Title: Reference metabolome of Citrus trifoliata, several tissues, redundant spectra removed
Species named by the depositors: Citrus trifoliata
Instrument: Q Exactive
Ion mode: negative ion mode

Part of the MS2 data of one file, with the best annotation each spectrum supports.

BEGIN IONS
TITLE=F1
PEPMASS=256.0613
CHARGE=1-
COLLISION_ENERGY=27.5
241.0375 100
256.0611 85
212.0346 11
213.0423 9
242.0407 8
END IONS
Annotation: Likely formula C14H11NO4 ([M-H]-, ion C14H10NO4-). Confidence 0.99.
Chance of each structure for C14H11NO4 [M-H]-: 0.05 1,3-dihydroxy-5-methoxy-10H-acridin-9-one, COc1cccc2c(=O)c3c(O)cc(O)cc3[nH]c12; 0.05 1,8-dihydroxy-3-methoxy-10H-acridin-9-one, COc1cc(O)c2c(=O)c3c(O)cccc3[nH]c2c1; 0.04 1,7-dihydroxy-3-methoxy-10H-acridin-9-one, COc1cc(O)c2c(=O)c3cc(O)ccc3[nH]c2c1; 0.03 Claulansine J, COc1cc2c(cc1O)[nH]c1cc(O)c(C=O)cc12; 0.83 not listed
Peaks: m/z 241.0375 C13H7NO4-•; m/z 256.0611 precursor

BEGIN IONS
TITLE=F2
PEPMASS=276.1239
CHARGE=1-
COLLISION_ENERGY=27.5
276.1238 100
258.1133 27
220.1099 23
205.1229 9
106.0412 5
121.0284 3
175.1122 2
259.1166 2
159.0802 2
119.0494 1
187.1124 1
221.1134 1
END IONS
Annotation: Likely formula C15H19NO4 ([M-H]-, ion C15H18NO4-). Confidence 0.96.
Peaks: m/z 175.1122 C12H15O-; m/z 187.1124 C13H15O- (C2H3NO3 lost); m/z 205.1229 C13H17O2- (C2HNO2 lost); m/z 220.1099 C13H16O3-•; m/z 258.1133 C15H16NO3- (H2O lost); m/z 276.1238 precursor

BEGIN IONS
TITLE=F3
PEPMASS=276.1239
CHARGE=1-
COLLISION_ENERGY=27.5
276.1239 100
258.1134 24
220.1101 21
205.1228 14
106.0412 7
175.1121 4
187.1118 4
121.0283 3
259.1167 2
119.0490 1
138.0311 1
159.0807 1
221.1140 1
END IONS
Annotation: Likely formula C15H19NO4 ([M-H]-, ion C15H18NO4-). Confidence 0.96.
Peaks: m/z 175.1121 C12H15O-; m/z 205.1228 C13H17O2- (C2HNO2 lost); m/z 220.1101 C13H16O3-•; m/z 258.1134 C15H16NO3- (H2O lost); m/z 276.1239 precursor

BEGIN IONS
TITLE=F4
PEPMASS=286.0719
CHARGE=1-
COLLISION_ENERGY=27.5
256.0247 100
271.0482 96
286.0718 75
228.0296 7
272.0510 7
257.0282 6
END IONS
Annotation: Ion formula C15H12NO5-; adduct and structure open. Confidence 1.00.
Peaks: m/z 271.0482 C14H9NO5-•; m/z 286.0718 precursor

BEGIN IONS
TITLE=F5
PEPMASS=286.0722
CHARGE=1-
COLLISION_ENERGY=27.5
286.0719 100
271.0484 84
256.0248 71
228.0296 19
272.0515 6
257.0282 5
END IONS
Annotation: Ion formula C15H12NO5-; adduct and structure open. Confidence 1.00.
Peaks: m/z 271.0484 C14H9NO5-•; m/z 286.0719 precursor

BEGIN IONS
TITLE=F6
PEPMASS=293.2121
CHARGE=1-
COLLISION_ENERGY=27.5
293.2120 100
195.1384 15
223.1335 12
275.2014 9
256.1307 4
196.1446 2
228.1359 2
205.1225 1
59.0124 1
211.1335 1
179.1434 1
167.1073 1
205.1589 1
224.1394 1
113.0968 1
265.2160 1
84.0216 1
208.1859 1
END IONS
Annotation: Ion formula C18H29O3-; adduct and structure open. Confidence 1.00.
Peaks: m/z 113.0968 C7H13O-; m/z 167.1073 C10H15O2-; m/z 195.1384 C12H19O2- (C6H10O lost); m/z 211.1335 C12H19O3- (C6H10 lost); m/z 223.1335 C13H19O3- (C5H10 lost); m/z 275.2014 C18H27O2- (H2O lost); m/z 293.2120 precursor

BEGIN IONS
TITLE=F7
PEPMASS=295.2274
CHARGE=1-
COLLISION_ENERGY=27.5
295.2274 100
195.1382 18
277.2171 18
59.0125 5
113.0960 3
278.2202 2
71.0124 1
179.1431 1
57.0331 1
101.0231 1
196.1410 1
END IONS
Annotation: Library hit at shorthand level: FA 18:2;O | C18H32O3 | [M-H]-.
Peaks: m/z 277.2171 C18H29O2- (H2O lost); m/z 295.2274 precursor

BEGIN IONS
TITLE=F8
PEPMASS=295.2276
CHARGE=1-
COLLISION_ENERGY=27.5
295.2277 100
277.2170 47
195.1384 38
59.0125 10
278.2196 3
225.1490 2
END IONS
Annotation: Lipid FA 18:2;O (C18H32O3, [M-H]-), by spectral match.
Peaks: m/z 195.1384 C12H19O2-; m/z 277.2170 C18H29O2- (H2O lost); m/z 295.2277 precursor

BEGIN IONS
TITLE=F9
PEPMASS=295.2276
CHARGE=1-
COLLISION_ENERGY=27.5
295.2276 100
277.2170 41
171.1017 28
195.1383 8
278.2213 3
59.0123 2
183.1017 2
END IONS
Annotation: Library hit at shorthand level: FA 18:2;O | C18H32O3 | [M-H]-.
Peaks: m/z 277.2170 C18H29O2- (H2O lost); m/z 295.2276 precursor

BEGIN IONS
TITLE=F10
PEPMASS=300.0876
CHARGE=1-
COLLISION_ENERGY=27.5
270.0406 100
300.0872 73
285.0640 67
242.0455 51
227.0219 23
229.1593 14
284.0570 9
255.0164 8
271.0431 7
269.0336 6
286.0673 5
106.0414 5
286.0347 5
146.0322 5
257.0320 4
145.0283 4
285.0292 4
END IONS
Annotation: Likely formula C16H15NO5 ([M-H]-, ion C16H14NO5-). Class: Quinolines and derivatives. Confidence 0.97.
Chance of each structure for C16H15NO5 [M-H]-: 0.10 Citrusinine I, COc1cc(O)c2c(=O)c3cccc(O)c3n(C)c2c1OC; 0.03 Citpressine I, COc1cc(O)c2c(=O)c3ccc(O)c(OC)c3n(C)c2c1; 0.87 not listed
Peaks: m/z 242.0455 C13H8NO4- (C3H6O lost); m/z 270.0406 C14H8NO5- (C2H6 lost); m/z 284.0570 C15H10NO5- (CH4 lost); m/z 285.0640 C15H11NO5-•; m/z 300.0872 precursor

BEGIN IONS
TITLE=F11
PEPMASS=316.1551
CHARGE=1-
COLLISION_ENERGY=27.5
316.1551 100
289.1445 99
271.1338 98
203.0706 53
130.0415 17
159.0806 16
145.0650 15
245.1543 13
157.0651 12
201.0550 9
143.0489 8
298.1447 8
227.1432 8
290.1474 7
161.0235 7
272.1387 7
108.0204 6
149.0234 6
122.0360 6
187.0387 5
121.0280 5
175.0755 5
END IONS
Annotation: Likely formula C18H23NO4 ([M-H]-, ion C18H22NO4-). Confidence 0.92.
Peaks: m/z 157.0651 C11H9O-; m/z 245.1543 C16H21O2- (C2HNO2 lost); m/z 271.1338 C17H19O3- (CH3NO lost); m/z 289.1445 C17H21O4- (HCN lost); m/z 298.1447 C18H20NO3- (H2O lost); m/z 316.1551 precursor

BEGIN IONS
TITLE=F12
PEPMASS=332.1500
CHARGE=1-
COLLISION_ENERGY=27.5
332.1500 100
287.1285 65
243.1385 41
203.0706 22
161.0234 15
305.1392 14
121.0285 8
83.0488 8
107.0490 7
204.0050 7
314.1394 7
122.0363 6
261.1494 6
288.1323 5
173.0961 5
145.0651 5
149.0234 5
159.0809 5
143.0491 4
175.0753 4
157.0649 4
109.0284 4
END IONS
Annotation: Likely formula C18H23NO5 ([M-H]-, ion C18H22NO5-). Confidence 0.95.
Peaks: m/z 159.0809 C11H11O-; m/z 243.1385 C16H19O2- (C2H3NO3 lost); m/z 261.1494 C16H21O3- (C2HNO2 lost); m/z 287.1285 C17H19O4- (CH3NO lost); m/z 305.1392 C17H21O5- (HCN lost); m/z 314.1394 C18H20NO4- (H2O lost); m/z 332.1500 precursor

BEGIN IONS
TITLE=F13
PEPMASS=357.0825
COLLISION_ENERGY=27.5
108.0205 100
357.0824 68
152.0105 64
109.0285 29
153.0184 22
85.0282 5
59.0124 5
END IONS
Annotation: Unassigned.

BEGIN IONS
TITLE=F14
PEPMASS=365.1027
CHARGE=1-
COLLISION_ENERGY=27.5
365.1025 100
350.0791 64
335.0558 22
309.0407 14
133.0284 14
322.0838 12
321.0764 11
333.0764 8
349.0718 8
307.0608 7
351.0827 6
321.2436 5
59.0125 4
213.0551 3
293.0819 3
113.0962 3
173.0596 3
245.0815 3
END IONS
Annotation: Likely formula C21H18O6 ([M-H]-, ion C21H17O6-). Confidence 0.98.
Peaks: m/z 213.0551 C13H9O3-; m/z 245.0815 C14H13O4-; m/z 293.0819 C18H13O4- (C3H4O2 lost); m/z 307.0608 C18H11O5- (C3H6O lost); m/z 309.0407 C17H9O6- (C4H8 lost); m/z 321.0764 C19H13O5- (C2H4O lost); m/z 333.0764 C20H13O5- (CH4O lost); m/z 335.0558 C19H11O6- (C2H6 lost); m/z 349.0718 C20H13O6- (CH4 lost); m/z 350.0791 C20H14O6-•; m/z 365.1025 precursor

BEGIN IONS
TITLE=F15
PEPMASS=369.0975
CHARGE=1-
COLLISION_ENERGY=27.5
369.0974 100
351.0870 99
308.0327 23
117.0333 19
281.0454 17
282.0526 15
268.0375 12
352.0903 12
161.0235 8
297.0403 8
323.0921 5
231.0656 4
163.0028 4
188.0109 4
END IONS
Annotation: Ion formula C20H17O7-; adduct and structure open. Confidence 0.99.
Peaks: m/z 268.0375 C15H8O5-•; m/z 281.0454 C16H9O5- (C4H8O2 lost); m/z 297.0403 C16H9O6- (C4H8O lost); m/z 323.0921 C19H15O5- (CH2O2 lost); m/z 351.0870 C20H15O6- (H2O lost); m/z 369.0974 precursor

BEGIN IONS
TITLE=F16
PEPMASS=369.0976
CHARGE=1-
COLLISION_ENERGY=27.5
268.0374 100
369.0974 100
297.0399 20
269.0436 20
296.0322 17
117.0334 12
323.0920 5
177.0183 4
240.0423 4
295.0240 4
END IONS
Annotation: Ion formula C20H17O7-; adduct and structure open. Confidence 1.00.
Peaks: m/z 268.0374 C15H8O5-•; m/z 297.0399 C16H9O6- (C4H8O lost); m/z 323.0920 C19H15O5- (CH2O2 lost); m/z 369.0974 precursor

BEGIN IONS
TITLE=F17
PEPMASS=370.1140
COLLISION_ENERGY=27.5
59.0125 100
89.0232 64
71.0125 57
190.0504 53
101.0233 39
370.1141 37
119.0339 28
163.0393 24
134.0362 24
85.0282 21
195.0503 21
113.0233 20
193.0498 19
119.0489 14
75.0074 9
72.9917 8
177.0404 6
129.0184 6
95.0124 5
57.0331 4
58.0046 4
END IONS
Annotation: Unassigned.

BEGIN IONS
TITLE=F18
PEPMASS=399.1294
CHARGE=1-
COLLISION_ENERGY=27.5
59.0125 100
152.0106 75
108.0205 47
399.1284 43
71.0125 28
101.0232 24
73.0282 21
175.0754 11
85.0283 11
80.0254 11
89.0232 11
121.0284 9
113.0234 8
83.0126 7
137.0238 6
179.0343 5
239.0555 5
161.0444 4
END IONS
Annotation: C20H20FN4O2S- fits the precursor and fragments; [M-H]- of C20H21FN4O2S. Structure not assigned.
Peaks: m/z 80.0254 C3H2N3-; m/z 108.0205 C4H2N3O-; m/z 152.0106 C8H5FS-•; m/z 161.0444 C7H10FOS-; m/z 175.0754 C9H9N3O-•; m/z 179.0343 C10H8FS-; m/z 239.0555 C12H12FO2S-; m/z 399.1284 precursor

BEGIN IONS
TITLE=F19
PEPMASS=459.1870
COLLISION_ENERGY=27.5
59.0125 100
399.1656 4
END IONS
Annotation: No confident match or formula.

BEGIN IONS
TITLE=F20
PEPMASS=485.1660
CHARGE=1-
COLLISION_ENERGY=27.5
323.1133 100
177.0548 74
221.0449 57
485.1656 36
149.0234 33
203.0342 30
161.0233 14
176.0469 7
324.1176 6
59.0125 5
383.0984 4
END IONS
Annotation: Likely formula C22H30O12 ([M-H]-, ion C22H29O12-). Confidence 0.98.
Peaks: m/z 221.0449 C11H9O5-; m/z 323.1133 C16H19O7-; m/z 383.0984 C17H19O10-; m/z 485.1656 precursor

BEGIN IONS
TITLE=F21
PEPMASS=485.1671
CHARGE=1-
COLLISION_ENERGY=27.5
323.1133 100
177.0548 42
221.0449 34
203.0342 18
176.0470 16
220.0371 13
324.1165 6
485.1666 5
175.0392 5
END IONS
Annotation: Likely formula C22H30O12 ([M-H]-, ion C22H29O12-). Confidence 0.99.
Peaks: m/z 220.0371 C11H8O5-•; m/z 221.0449 C11H9O5-; m/z 323.1133 C16H19O7-; m/z 485.1666 precursor

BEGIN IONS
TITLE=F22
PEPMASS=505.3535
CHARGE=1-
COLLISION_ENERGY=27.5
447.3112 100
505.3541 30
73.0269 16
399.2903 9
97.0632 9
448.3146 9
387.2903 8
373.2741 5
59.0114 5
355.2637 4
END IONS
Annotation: Likely formula C30H50O6 ([M-H]-, ion C30H49O6-). Confidence 0.99.
Peaks: m/z 387.2903 C25H39O3-; m/z 399.2903 C26H39O3-; m/z 447.3112 C27H43O5- (C3H6O lost); m/z 505.3541 precursor

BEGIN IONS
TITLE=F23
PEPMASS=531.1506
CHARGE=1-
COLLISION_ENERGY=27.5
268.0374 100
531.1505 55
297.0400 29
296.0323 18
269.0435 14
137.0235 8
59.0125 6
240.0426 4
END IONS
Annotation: Likely formula C26H28O12 ([M-H]-, ion C26H27O12-). Confidence 0.99.
Peaks: m/z 268.0374 C15H8O5-•; m/z 297.0400 C16H9O6-; m/z 531.1505 precursor

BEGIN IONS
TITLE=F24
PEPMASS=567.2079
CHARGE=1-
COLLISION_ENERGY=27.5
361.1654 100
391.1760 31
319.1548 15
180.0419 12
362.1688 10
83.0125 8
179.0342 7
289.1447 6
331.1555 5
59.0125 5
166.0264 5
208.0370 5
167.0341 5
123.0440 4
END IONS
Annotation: Likely formula C27H36O13 ([M-H]-, ion C27H35O13-). Confidence 0.97.
Peaks: m/z 289.1447 C17H21O4-; m/z 319.1548 C18H23O5-; m/z 331.1555 C19H23O5-; m/z 361.1654 C20H25O6-; m/z 391.1760 C21H27O7-

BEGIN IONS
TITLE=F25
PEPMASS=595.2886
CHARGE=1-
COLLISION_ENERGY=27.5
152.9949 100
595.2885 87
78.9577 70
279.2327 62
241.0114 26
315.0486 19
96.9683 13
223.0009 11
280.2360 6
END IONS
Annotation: lysophosphatidylinositol; LPI 18:2; C27H49O12P; [M-H]-.
Peaks: m/z 223.0009 C6H8O7P-; m/z 241.0114 C6H10O8P-; m/z 279.2327 C18H31O2-; m/z 315.0486 C9H16O10P-; m/z 595.2885 precursor
